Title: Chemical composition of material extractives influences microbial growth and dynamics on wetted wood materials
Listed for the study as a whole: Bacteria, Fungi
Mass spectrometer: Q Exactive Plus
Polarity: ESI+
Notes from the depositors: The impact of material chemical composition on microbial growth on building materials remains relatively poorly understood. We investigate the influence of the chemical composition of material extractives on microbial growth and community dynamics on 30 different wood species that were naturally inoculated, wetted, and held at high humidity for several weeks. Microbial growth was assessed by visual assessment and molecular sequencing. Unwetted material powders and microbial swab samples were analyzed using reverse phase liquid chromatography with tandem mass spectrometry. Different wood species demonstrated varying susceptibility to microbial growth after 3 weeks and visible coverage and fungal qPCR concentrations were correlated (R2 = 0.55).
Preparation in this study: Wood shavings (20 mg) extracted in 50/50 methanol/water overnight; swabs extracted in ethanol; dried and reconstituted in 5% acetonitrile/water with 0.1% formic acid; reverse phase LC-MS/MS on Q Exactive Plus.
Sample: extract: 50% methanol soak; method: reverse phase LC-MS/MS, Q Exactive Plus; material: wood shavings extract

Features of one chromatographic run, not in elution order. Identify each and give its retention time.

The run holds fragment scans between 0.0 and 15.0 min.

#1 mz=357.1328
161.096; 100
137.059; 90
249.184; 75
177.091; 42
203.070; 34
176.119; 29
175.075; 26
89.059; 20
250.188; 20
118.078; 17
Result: The ion is C20H21O6+. Confidence 0.94. It comes off at 558 s.
Annotated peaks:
89.059 C4H9O2+
137.059 C8H9O2+
161.096 C11H13O+
175.075 C11H11O2+
177.091 C11H13O2+
203.070 C12H11O3+
Chance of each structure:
Pluviatilol, COc1cc(C2OCC3C(c4ccc5c(c4)OCO5)OCC23)ccc1O as [M+H]+ (0.08)
6-hydroxypinoresinol, COc1cc(C2OCC3C2COC3(O)c2ccc(O)c(OC)c2)ccc1O as [M+H-H2O]+ (0.04)
Balanophonin, COc1cc(C2Oc3c(OC)cc(C=CC=O)cc3C2CO)ccc1O as [M+H]+ (0.04)
not listed (0.84)

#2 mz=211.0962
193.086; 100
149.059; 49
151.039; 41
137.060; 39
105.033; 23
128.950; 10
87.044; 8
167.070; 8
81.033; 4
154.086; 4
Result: Likely formula C11H14O4 ([M+H]+, ion C11H15O4+). Confidence 0.98. It comes off at 483 s.
Annotated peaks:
81.033 C5H5O+
87.044 C4H7O2+
105.033 C7H5O+
137.060 C8H9O2+
149.059 C9H9O2+
151.039 C8H7O3+
167.070 C9H11O3+
193.086 C11H13O3+

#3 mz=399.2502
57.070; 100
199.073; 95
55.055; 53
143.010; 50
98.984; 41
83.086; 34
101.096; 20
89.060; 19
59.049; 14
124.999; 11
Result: [M+H]+, C18H39O7P, CCCCOCCOP(=O)(OCCOCCCC)OCCOCCCC, Tri(butoxyethyl)phosphate [level 2]. Belongs to Organic acids and derivatives / Organic phosphoric acids and derivatives. It comes off at 653 s.
Annotated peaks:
55.055 C4H7+
57.070 C4H9+
59.049 C3H7O+
83.086 C6H11+
89.060 C4H9O2+
98.984 H4O4P+
101.096 C6H13O+
124.999 C2H6O4P+
143.010 C2H8O5P+
199.073 C6H16O5P+

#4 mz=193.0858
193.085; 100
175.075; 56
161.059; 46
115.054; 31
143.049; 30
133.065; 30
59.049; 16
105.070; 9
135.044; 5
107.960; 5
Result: The ion is C11H13O3+. Class: Cinnamic acids and derivatives. Confidence 1.00. It comes off at 574 s.
Annotated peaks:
59.049 C3H7O+
105.070 C8H9+
115.054 C9H7+
133.065 C9H9O+
135.044 C8H7O2+
143.049 C10H7O+
161.059 C10H9O2+
175.075 C11H11O2+
193.085 C11H13O3+ precursor

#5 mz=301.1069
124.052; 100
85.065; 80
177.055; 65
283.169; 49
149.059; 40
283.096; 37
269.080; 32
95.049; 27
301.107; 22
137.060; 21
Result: Likely formula C17H16O5 ([M+H]+, ion C17H17O5+). Confidence 0.81. It comes off at 598 s.
Annotated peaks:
85.065 C5H9O+
95.049 C6H7O+
137.060 C8H9O2+
149.059 C9H9O2+
177.055 C10H9O3+
269.080 C16H13O4+
283.096 C17H15O4+
301.107 C17H17O5+ precursor
Chance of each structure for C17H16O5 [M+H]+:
COc1cc(C=C(C=O)Oc2ccccc2OC)ccc1O (0.42)
2,3-bis(4-hydroxy-3-methoxyphenyl)prop-2-enal, COc1cc(C=C(C=O)c2ccc(O)c(OC)c2)ccc1O (0.03)
not listed (0.55)

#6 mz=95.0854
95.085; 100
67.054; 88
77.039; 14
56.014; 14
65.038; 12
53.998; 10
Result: The ion is C7H11+. Confidence 0.97. It comes off at 605 s.
Annotated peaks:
65.038 C5H5+
67.054 C5H7+
95.085 C7H11+ precursor

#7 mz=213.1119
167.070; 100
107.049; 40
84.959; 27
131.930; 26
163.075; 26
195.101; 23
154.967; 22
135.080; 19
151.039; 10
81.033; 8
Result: Likely formula C11H16O4 ([M+H]+, ion C11H17O4+). Class: Phenols. Confidence 0.95. It comes off at 475 s.
Annotated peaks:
81.033 C5H5O+
107.049 C7H7O+
135.080 C9H11O+
151.039 C8H7O3+
163.075 C10H11O2+
167.070 C9H11O3+
195.101 C11H15O3+
Chance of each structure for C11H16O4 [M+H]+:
4-(3-hydroxypropyl)-2,6-dimethoxyphenol, COc1cc(CCCO)cc(OC)c1O (0.38)
not listed (0.62)

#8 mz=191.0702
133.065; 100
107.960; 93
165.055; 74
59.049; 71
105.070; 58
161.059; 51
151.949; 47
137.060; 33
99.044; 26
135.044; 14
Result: The ion is C11H11O3+. Confidence 1.00. It comes off at 541 s.
Annotated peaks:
59.049 C3H7O+
99.044 C5H7O2+
105.070 C8H9+
133.065 C9H9O+
135.044 C8H7O2+
137.060 C8H9O2+
161.059 C10H9O2+
165.055 C9H9O3+

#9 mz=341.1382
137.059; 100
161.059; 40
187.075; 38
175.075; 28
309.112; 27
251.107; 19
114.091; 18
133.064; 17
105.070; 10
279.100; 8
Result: The ion is C20H21O5+. Confidence 1.00. It comes off at 531 s.
Annotated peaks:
105.070 C8H9+
133.064 C9H9O+
137.059 C8H9O2+
161.059 C10H9O2+
175.075 C11H11O2+
187.075 C12H11O2+
251.107 C17H15O2+
279.100 C18H15O3+
309.112 C19H17O4+

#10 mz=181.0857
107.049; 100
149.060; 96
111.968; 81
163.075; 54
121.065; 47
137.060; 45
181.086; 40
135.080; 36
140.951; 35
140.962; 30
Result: The ion is C10H13O3+. Confidence 1.00. It comes off at 477 s.
Annotated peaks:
107.049 C7H7O+
121.065 C8H9O+
135.080 C9H11O+
137.060 C8H9O2+
149.060 C9H9O2+
163.075 C10H11O2+
181.086 C10H13O3+ precursor

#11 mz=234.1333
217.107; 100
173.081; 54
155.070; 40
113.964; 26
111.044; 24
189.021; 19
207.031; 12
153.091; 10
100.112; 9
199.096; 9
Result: The ion is C10H20NO5+. Confidence 1.00. It comes off at 476 s.
Annotated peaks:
111.044 C6H7O2+
153.091 C9H13O2+
155.070 C8H11O3+
173.081 C8H13O4+
199.096 C10H15O4+
217.107 C10H17O5+

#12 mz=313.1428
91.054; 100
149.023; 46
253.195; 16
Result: [M+H]+ of C19H20O4: Benzyl butyl phthalate, CCCCOC(=O)c1ccccc1C(=O)OCc1ccccc1, or an isomer much like it. Class: Benzene and substituted derivatives. Confidence 0.93. It comes off at 671 s.
Annotated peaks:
91.054 C7H7+
149.023 C8H5O3+
Chance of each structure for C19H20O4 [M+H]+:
Benzyl butyl phthalate, CCCCOC(=O)c1ccccc1C(=O)OCc1ccccc1 (0.93)
not listed (0.07)

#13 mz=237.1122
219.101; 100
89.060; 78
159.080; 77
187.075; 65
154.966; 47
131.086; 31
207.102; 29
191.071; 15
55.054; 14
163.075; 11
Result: Likely formula C13H16O4 ([M+H]+, ion C13H17O4+). Class: Benzopyrans. Confidence 0.96. It comes off at 563 s.
Annotated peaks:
55.054 C4H7+
89.060 C4H9O2+
131.086 C10H11+
159.080 C11H11O+
163.075 C10H11O2+
187.075 C12H11O2+
191.071 C11H11O3+
207.102 C12H15O3+
219.101 C13H15O3+

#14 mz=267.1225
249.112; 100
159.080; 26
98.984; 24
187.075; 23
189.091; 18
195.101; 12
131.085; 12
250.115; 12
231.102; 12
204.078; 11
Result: Likely formula C14H18O5 ([M+H]+, ion C14H19O5+). Confidence 0.91. It comes off at 514 s.
Annotated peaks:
131.085 C10H11+
159.080 C11H11O+
187.075 C12H11O2+
189.091 C12H13O2+
195.101 C11H15O3+
231.102 C14H15O3+
249.112 C14H17O4+

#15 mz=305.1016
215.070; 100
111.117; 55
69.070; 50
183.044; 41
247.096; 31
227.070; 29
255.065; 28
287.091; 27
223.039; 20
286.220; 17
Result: Likely formula C16H16O6 ([M+H]+, ion C16H17O6+). Confidence 0.88. It comes off at 575 s.
Annotated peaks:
69.070 C5H9+
183.044 C12H7O2+
215.070 C13H11O3+
227.070 C14H11O3+
247.096 C14H15O4+
255.065 C15H11O4+
287.091 C16H15O5+

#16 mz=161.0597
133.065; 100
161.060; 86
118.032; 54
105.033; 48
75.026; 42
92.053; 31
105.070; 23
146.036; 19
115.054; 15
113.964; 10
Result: The ion is C10H9O2+. Confidence 1.00. It comes off at 563 s.
Annotated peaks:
105.033 C7H5O+
105.070 C8H9+
115.054 C9H7+
133.065 C9H9O+
161.060 C10H9O2+ precursor

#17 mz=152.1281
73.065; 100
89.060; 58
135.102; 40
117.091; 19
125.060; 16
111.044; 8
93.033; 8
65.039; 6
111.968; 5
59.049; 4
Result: Likely formula C6H14O3 ([M+NH4]+, ion C6H18NO3+). Class: Organooxygen compounds. Confidence 0.99. It comes off at 540 s.
Annotated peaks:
59.049 C3H7O+
65.039 C5H5+
73.065 C4H9O+
89.060 C4H9O2+
117.091 C6H13O2+
135.102 C6H15O3+
Chance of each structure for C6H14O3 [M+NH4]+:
2-(2-Ethoxyethoxy)ethanol, CCOCCOCCO (0.63)
not listed (0.37)

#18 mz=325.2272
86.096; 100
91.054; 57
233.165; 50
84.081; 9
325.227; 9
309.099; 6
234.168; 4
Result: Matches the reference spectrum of Denatonium. Formula C21H29N2O, ion [M]+, structure CC[N+](CC)(CC(=O)Nc1c(C)cccc1C)Cc1ccccc1. (Carboxylic acids and derivatives). It comes off at 528 s.
Annotated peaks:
84.081 C5H10N+
86.096 C5H12N+
91.054 C7H7+ benzyl/tropylium
233.165 C14H21N2O+
325.227 C21H29N2O+ precursor

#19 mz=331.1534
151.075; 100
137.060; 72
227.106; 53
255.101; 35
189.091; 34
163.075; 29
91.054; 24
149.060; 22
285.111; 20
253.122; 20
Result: Likely formula C19H22O5 ([M+H]+, ion C19H23O5+). Confidence 0.95. It comes off at 572 s.
Annotated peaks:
91.054 C7H7+
137.060 C8H9O2+
149.060 C9H9O2+
151.075 C9H11O2+
163.075 C10H11O2+
189.091 C12H13O2+
227.106 C15H15O2+
253.122 C17H17O2+
255.101 C16H15O3+
285.111 C17H17O4+

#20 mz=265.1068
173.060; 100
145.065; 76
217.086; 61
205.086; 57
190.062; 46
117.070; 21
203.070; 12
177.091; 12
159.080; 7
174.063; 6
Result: The ion is C14H17O5+. Confidence 1.00. It comes off at 593 s.
Annotated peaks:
117.070 C9H9+
145.065 C10H9O+
159.080 C11H11O+
173.060 C11H9O2+
177.091 C11H13O2+
203.070 C12H11O3+
205.086 C12H13O3+
217.086 C13H13O3+

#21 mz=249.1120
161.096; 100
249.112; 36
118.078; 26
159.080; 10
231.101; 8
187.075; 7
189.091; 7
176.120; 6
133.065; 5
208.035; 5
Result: The ion is C14H17O4+. Confidence 0.99. It comes off at 563 s.
Annotated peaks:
133.065 C9H9O+
159.080 C11H11O+
161.096 C11H13O+
187.075 C12H11O2+
189.091 C12H13O2+
231.101 C14H15O3+
249.112 C14H17O4+ precursor

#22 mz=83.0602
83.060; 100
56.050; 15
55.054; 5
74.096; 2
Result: Likely formula C4H6N2 ([M+H]+, ion C4H7N2+). Confidence 0.97. It comes off at 578 s.
Annotated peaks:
56.050 C3H6N+
83.060 C4H7N2+ precursor
Chance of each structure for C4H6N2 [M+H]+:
Fomepizole, Cc1cn[nH]c1 (0.38)
4-methylimidazole, Cc1cnc[nH]1 (0.07)
not listed (0.55)

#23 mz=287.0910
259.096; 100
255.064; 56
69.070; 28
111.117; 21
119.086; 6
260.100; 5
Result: The ion is C16H15O5+. Confidence 0.99. It comes off at 526 s.
Annotated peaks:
69.070 C5H9+
119.086 C9H11+
255.064 C15H11O4+
259.096 C15H15O4+

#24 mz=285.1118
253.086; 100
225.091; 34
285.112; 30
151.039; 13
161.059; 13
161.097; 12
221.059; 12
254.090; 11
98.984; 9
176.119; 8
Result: The ion is C17H17O4+. Confidence 1.00. It comes off at 570 s.
Annotated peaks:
151.039 C8H7O3+
161.059 C10H9O2+
161.097 C11H13O+
221.059 C15H9O2+
225.091 C15H13O2+
253.086 C16H13O3+
285.112 C17H17O4+ precursor

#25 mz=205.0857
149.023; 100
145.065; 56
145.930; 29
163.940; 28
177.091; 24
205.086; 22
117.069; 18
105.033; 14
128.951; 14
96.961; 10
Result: The ion is C12H13O3+. Confidence 0.98. It comes off at 544 s.
Annotated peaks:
105.033 C7H5O+
117.069 C9H9+
145.065 C10H9O+
149.023 C8H5O3+
177.091 C11H13O2+
205.086 C12H13O3+ precursor
Chance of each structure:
Monobutyl phthalate, CCCCOC(=O)c1ccccc1C(=O)O as [M+H-H2O]+ (0.07)
3-methoxy-6-phenyl-2,3-dihydropyran-4-one, COC1COC(c2ccccc2)=CC1=O as [M+H]+ (0.05)
Diethyl phthalate, CCOC(=O)c1ccccc1C(=O)OCC as [M+H-H2O]+ (0.04)
not listed (0.84)

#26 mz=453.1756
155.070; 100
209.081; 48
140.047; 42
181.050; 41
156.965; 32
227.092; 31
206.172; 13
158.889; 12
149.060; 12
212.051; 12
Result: The ion is C22H29O10+. Class: Organooxygen compounds. Confidence 1.00. It comes off at 498 s.
Annotated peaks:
149.060 C9H9O2+
155.070 C8H11O3+
181.050 C9H9O4+
209.081 C11H13O4+
227.092 C11H15O5+

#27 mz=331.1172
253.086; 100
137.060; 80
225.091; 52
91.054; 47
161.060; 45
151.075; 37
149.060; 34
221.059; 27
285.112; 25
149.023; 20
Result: Likely formula C18H18O6 ([M+H]+, ion C18H19O6+). Confidence 0.93. It comes off at 583 s.
Annotated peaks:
91.054 C7H7+
137.060 C8H9O2+
149.023 C8H5O3+
149.060 C9H9O2+
151.075 C9H11O2+
161.060 C10H9O2+
221.059 C15H9O2+
225.091 C15H13O2+
253.086 C16H13O3+
285.112 C17H17O4+
Chance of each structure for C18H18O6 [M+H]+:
3,4-bis(4-hydroxy-3-methoxyphenyl)oxolan-2-one, COc1cc(C2COC(=O)C2c2ccc(O)c(OC)c2)ccc1O (0.11)
Ficusal, COc1cc(C2Oc3c(OC)cc(C=O)cc3C2CO)ccc1O (0.07)
COc1cc(O)cc(C2Oc3c(OC)cc(C=O)cc3C2CO)c1 (0.05)
not listed (0.77)
